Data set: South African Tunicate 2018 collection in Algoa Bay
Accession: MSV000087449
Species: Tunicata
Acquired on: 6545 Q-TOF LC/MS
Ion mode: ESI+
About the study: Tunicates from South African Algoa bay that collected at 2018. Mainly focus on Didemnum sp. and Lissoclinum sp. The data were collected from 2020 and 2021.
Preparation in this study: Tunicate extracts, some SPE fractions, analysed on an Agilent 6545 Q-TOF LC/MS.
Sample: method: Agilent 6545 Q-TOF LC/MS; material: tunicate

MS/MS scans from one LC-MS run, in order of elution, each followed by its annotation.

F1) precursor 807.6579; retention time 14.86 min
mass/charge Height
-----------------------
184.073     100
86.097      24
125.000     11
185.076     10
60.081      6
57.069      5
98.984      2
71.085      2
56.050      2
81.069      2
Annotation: The ion is C44H92N2O8P+. Likely class: Glycerophospholipids. Estimated probability 1.00.
Peaks:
- 57.069: C4H9+
- 60.081: C3H10N+
- 86.097: C5H12N+
- 125.000: C2H6O4P+
- 184.073: C5H15NO4P+

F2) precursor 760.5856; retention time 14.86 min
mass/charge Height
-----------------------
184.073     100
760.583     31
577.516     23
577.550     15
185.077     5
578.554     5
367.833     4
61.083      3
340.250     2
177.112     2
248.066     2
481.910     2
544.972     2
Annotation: [M+H]+ of PC 34:1, C42H82NO8P (rule-based lipid annotation).
Peaks:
- 184.073: C5H15NO4P+
- 577.516: C37H69O4+ loss of C5H14NO4P
- 760.583: C42H83NO8P+ (precursor)

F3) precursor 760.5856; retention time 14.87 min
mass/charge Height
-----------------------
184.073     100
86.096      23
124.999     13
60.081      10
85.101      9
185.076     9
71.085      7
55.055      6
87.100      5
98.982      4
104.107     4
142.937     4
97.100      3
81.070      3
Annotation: PC 34:1, C42H82NO8P, [M+H]+; phosphatidylcholine by its class-specific fragments.
Peaks:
- 55.055: C4H7+
- 60.081: C3H10N+
- 71.085: C5H11+
- 85.101: C6H13+
- 86.096: C5H12N+
- 124.999: C2H6O4P+
- 184.073: C5H15NO4P+

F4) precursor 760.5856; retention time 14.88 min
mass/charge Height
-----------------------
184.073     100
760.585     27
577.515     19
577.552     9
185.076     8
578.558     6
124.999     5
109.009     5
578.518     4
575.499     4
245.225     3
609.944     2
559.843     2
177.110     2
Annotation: [M+H]+ of PC 34:1, C42H82NO8P (rule-based lipid annotation). Sum composition; the individual chains are not resolved.
Peaks:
- 124.999: C2H6O4P+
- 184.073: C5H15NO4P+
- 577.552: C38H73O3+ loss of C4H10NO5P
- 760.585: C42H83NO8P+ (precursor)

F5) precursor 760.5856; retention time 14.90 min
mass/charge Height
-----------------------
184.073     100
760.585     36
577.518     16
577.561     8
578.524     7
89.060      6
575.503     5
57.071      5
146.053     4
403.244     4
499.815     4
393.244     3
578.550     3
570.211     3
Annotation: Fragments are those of a phosphatidylcholine. Mass fits PC 34:1, C42H82NO8P, as [M+H]+.
Peaks:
- 57.071: C4H9+
- 184.073: C5H15NO4P+
- 575.503: C37H67O4+ loss of C5H16NO4P
- 577.518: C37H69O4+ loss of C5H14NO4P
- 760.585: C42H83NO8P+ (precursor)

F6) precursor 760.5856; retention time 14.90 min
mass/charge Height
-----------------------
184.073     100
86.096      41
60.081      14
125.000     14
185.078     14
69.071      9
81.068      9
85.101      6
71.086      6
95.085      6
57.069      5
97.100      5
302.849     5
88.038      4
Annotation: [M+H]+ of PC 34:1, C42H82NO8P (rule-based lipid annotation).
Peaks:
- 57.069: C4H9+
- 60.081: C3H10N+
- 69.071: C5H9+
- 71.086: C5H11+
- 85.101: C6H13+
- 86.096: C5H12N+
- 95.085: C7H11+
- 125.000: C2H6O4P+
- 184.073: C5H15NO4P+

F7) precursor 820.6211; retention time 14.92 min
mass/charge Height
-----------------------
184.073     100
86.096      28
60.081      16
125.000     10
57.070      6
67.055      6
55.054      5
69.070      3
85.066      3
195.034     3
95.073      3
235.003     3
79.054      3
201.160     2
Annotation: Level 3: PC O-40:6 | C48H86NO7P | [M+H]+.
Peaks:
- 55.054: C4H7+
- 57.070: C4H9+
- 60.081: C3H10N+
- 67.055: C5H7+
- 86.096: C5H12N+
- 125.000: C2H6O4P+
- 184.073: C5H15NO4P+

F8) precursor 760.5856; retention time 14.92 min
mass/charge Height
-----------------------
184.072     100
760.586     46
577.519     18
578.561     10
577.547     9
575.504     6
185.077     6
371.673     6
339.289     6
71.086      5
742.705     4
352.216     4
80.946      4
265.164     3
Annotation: Fragments are those of a phosphatidylcholine. Mass fits PC 34:1, C42H82NO8P, as [M+H]+.
Peaks:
- 71.086: C5H11+
- 184.072: C5H15NO4P+
- 339.289: C21H39O3+
- 575.504: C37H67O4+ loss of C5H16NO4P
- 577.519: C37H69O4+ loss of C5H14NO4P
- 760.586: C42H83NO8P+ (precursor)

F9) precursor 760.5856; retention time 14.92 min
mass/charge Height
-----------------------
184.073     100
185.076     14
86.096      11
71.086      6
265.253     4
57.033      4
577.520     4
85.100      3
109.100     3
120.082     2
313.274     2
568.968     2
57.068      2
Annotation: Lipid: PC 34:1 (C42H82NO8P, [M+H]+).
Peaks:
- 71.086: C5H11+
- 86.096: C5H12N+
- 184.073: C5H15NO4P+
- 265.253: C18H33O+

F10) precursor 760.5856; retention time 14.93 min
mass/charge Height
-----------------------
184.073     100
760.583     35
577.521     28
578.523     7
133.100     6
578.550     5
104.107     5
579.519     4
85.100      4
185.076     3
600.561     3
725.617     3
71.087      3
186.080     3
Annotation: PC 34:1, C42H82NO8P, [M+H]+; phosphatidylcholine by its class-specific fragments.
Peaks:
- 104.107: C5H14NO+
- 184.073: C5H15NO4P+
- 578.550: C37H72NO3+ loss of C5H11O5P
- 760.583: C42H83NO8P+ (precursor)

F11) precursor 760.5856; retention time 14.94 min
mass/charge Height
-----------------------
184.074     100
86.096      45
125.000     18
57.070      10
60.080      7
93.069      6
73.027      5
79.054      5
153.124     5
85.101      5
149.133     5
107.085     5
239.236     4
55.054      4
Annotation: [M+H]+ of PC 34:1, C42H82NO8P (rule-based lipid annotation).
Peaks:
- 57.070: C4H9+
- 60.080: C3H10N+
- 79.054: C6H7+
- 85.101: C6H13+
- 86.096: C5H12N+
- 107.085: C8H11+
- 125.000: C2H6O4P+
- 149.133: C11H17+
- 184.074: C5H15NO4P+
- 239.236: C16H31O+

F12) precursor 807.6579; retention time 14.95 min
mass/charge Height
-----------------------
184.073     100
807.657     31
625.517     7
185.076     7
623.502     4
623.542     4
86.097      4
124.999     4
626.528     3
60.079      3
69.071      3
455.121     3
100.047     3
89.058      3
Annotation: The ion is C44H92N2O8P+. Likely class: Glycerophospholipids. Estimated probability 1.00.
Peaks:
- 184.073: C5H15NO4P+
- 623.502: C34H72O7P+ loss of C10H20N2O
- 625.517: C34H74O7P+ loss of C10H18N2O
- 807.657: C44H92N2O8P+ (precursor)

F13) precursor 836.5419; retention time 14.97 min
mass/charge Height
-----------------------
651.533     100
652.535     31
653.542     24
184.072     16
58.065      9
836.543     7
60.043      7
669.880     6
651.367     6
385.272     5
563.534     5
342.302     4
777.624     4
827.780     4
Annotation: PS 40:6, C46H78NO10P, [M+H]+; phosphatidylserine by its class-specific fragments.
Peaks:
- 58.065: C3H8N+
- 651.367: C35H56O9P+ loss of C11H23NO
- 836.543: C46H79NO10P+ (precursor)

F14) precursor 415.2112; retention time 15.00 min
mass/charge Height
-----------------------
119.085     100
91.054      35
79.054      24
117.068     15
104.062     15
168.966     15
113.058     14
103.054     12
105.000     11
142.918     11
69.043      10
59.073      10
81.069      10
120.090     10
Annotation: The ion is C24H31O6+. Estimated probability 0.97.
Peaks:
- 79.054: C6H7+
- 81.069: C6H9+
- 91.054: C7H7+
- 103.054: C8H7+
- 104.062: C8H8+•
- 119.085: C9H11+

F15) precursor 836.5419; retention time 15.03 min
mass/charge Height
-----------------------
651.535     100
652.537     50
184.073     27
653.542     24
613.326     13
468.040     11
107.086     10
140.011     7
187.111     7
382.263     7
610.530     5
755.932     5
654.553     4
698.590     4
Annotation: [M+H]+ of PS 40:6, C46H78NO10P (rule-based lipid annotation).
Peaks:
- 107.086: C8H11+
- 140.011: C2H7NO4P+
- 187.111: C13H15O+
- 610.530: C37H73NO3P+

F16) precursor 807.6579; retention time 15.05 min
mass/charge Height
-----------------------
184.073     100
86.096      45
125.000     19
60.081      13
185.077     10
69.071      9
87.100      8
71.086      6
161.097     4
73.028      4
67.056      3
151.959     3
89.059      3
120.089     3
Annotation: The ion is C44H92N2O8P+. Likely class: Glycerophospholipids. Estimated probability 1.00.
Peaks:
- 60.081: C3H10N+
- 69.071: C5H9+
- 71.086: C5H11+
- 86.096: C5H12N+
- 125.000: C2H6O4P+
- 184.073: C5H15NO4P+

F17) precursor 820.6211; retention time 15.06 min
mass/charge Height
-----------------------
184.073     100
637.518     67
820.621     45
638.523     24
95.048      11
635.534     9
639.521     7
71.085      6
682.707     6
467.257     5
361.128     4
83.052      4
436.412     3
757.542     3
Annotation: ether phosphatidylcholine; PC O-40:6; C48H86NO7P; [M+H]+.
Peaks:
- 71.085: C5H11+
- 95.048: C6H7O+
- 184.073: C5H15NO4P+
- 467.257: C25H40O6P+
- 635.534: C36H76O6P+ loss of C12H11NO
- 820.621: C48H87NO7P+ (precursor)

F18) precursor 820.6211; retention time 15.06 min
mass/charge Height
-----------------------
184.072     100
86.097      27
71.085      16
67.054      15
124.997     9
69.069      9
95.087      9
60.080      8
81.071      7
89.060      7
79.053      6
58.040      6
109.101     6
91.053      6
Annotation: Level 3: PC O-40:6 | C48H86NO7P | [M+H]+.
Peaks:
- 60.080: C3H10N+
- 67.054: C5H7+
- 69.069: C5H9+
- 71.085: C5H11+
- 79.053: C6H7+
- 86.097: C5H12N+
- 91.053: C7H7+
- 109.101: C8H13+
- 184.072: C5H15NO4P+

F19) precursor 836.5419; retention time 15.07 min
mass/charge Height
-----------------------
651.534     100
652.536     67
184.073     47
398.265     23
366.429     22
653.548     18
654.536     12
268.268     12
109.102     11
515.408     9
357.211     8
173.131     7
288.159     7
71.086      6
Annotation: phosphatidylserine; PS 40:6; C46H78NO10P; [M+H]+.
Peaks:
- 71.086: C5H11+
- 288.159: C17H22NO3+
- 398.265: C18H41NO6P+
- 515.408: C33H55O4+
- 653.548: C43H73O4+ loss of C3H6NO6P

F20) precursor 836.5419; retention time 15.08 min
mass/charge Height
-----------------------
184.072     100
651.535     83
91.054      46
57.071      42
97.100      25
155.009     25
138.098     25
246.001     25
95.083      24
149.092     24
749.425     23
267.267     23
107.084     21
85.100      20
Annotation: PS 40:6, C46H78NO10P, [M+H]+; phosphatidylserine by its class-specific fragments.
Peaks:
- 57.071: C4H9+
- 91.054: C7H7+
- 97.100: C7H13+
- 155.009: C3H8O5P+
- 246.001: C4H9NO9P+
- 267.267: C18H35O+

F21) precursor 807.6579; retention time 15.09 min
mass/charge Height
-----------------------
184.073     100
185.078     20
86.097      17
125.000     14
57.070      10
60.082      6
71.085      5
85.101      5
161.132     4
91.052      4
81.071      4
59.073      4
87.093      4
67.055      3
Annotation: The ion is C44H92N2O8P+. Likely class: Glycerophospholipids. Estimated probability 1.00.
Peaks:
- 57.070: C4H9+
- 60.082: C3H10N+
- 71.085: C5H11+
- 81.071: C6H9+
- 85.101: C6H13+
- 86.097: C5H12N+
- 125.000: C2H6O4P+
- 161.132: C12H17+
- 184.073: C5H15NO4P+

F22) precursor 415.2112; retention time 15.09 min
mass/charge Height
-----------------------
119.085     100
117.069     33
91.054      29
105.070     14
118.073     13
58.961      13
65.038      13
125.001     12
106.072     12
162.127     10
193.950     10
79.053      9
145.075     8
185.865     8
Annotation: The ion is C24H31O6+. Estimated probability 0.98.
Structure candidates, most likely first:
- Schizandrin, COc1cc2c(c(OC)c1OC)-c1c(cc(OC)c(OC)c1OC)CC(C)(O)C(C)C2 as [M+H-H2O]+: 7%
- CCc1ccc(C2OC3COC(c4ccc(CC)cc4)OC3C(C(O)CO)O2)cc1 as [M+H]+: 4%
- not listed: 89%
Peaks:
- 65.038: C5H5+
- 79.053: C6H7+
- 91.054: C7H7+
- 105.070: C8H9+
- 117.069: C9H9+
- 119.085: C9H11+

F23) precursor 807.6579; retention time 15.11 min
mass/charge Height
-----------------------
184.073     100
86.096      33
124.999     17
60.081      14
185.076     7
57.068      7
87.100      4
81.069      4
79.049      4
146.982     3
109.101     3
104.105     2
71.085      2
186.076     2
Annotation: The ion is C44H92N2O8P+. Likely class: Glycerophospholipids. Estimated probability 1.00.
Peaks:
- 60.081: C3H10N+
- 86.096: C5H12N+
- 184.073: C5H15NO4P+

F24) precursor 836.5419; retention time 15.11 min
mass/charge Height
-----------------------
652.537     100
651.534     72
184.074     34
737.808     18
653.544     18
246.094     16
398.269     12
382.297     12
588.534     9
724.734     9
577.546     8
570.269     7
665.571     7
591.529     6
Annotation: Level 3: PS 40:6 | C46H78NO10P | [M+H]+.
Peaks:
- 398.269: C25H36NO3+
- 588.534: C38H70NO3+

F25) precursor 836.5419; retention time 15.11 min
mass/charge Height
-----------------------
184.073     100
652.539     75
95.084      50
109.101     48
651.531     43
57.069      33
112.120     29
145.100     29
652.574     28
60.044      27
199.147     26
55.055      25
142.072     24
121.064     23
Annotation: PS 40:6, C46H78NO10P, [M+H]+; phosphatidylserine by its class-specific fragments.
Peaks:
- 55.055: C4H7+
- 60.044: C2H6NO+
- 109.101: C8H13+
- 121.064: C8H9O+
- 145.100: C11H13+
- 199.147: C15H19+

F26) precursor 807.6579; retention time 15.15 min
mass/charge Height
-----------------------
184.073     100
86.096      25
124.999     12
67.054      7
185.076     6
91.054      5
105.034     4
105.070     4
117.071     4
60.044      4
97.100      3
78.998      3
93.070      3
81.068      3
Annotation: The ion is C44H92N2O8P+. Likely class: Glycerophospholipids. Estimated probability 1.00.
Peaks:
- 67.054: C5H7+
- 86.096: C5H12N+
- 91.054: C7H7+
- 105.034: C7H5O+
- 105.070: C8H9+
- 124.999: C2H6O4P+
- 184.073: C5H15NO4P+

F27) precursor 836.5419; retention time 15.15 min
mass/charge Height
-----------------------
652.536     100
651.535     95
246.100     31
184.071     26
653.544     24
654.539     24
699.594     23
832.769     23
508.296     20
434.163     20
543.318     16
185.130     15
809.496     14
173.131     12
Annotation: Fragments are those of a phosphatidylserine. Mass fits PS 40:6, C46H78NO10P, as [M+H]+.
Peaks:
- 434.163: C26H27O4P+•
- 508.296: C28H45O6P+•
- 699.594: C45H79O5+ loss of CNO5P

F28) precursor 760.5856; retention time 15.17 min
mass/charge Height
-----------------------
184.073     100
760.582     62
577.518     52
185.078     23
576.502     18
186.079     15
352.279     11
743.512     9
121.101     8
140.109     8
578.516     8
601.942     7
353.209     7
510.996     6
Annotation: Level 3: PC 34:1 | C42H82NO8P | [M+H]+.
Peaks:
- 121.101: C9H13+
- 184.073: C5H15NO4P+
- 577.518: C37H69O4+ loss of C5H14NO4P
- 578.516: C36H68NO4+ loss of C6H15O4P
- 760.582: C42H83NO8P+ (precursor)

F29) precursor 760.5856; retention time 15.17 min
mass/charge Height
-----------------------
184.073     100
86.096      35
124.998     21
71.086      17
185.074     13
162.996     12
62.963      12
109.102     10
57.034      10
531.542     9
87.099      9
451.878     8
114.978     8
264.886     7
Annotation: Fragments are those of a phosphatidylcholine. Mass fits PC 34:1, C42H82NO8P, as [M+H]+.
Peaks:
- 57.034: C3H5O+
- 71.086: C5H11+
- 86.096: C5H12N+
- 109.102: C8H13+
- 184.073: C5H15NO4P+

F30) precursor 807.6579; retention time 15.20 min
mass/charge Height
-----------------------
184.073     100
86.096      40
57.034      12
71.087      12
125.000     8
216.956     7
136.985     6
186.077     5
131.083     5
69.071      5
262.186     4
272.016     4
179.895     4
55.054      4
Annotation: The ion is C44H92N2O8P+. Likely class: Glycerophospholipids. Estimated probability 0.98.
Peaks:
- 57.034: C3H5O+
- 86.096: C5H12N+
- 125.000: C2H6O4P+
- 184.073: C5H15NO4P+

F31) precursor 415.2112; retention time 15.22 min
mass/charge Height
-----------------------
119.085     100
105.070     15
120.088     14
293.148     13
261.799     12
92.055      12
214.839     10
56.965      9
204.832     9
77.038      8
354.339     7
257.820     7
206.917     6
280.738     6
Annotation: The ion is C24H31O6+. Estimated probability 0.96.
Peaks:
- 77.038: C6H5+
- 105.070: C8H9+
- 119.085: C9H11+

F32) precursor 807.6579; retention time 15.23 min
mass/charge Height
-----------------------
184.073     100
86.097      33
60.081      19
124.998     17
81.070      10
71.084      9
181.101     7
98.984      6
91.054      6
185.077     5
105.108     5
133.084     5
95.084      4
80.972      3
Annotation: The ion is C44H92N2O8P+. Likely class: Glycerophospholipids. Estimated probability 1.00.
Peaks:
- 60.081: C3H10N+
- 81.070: C6H9+
- 86.097: C5H12N+
- 91.054: C7H7+
- 98.984: H4O4P+
- 124.998: C4HN2O3+
- 181.101: C14H13+
- 184.073: C5H15NO4P+

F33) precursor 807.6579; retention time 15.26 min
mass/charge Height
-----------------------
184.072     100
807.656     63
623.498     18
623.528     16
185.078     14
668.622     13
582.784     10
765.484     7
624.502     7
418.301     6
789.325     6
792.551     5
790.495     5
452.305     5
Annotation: The ion is C44H92N2O8P+. Likely class: Glycerophospholipids. Estimated probability 1.00.
Peaks:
- 184.072: C5H15NO4P+
- 623.498: C34H72O7P+ loss of C10H20N2O
- 807.656: C44H92N2O8P+ (precursor)
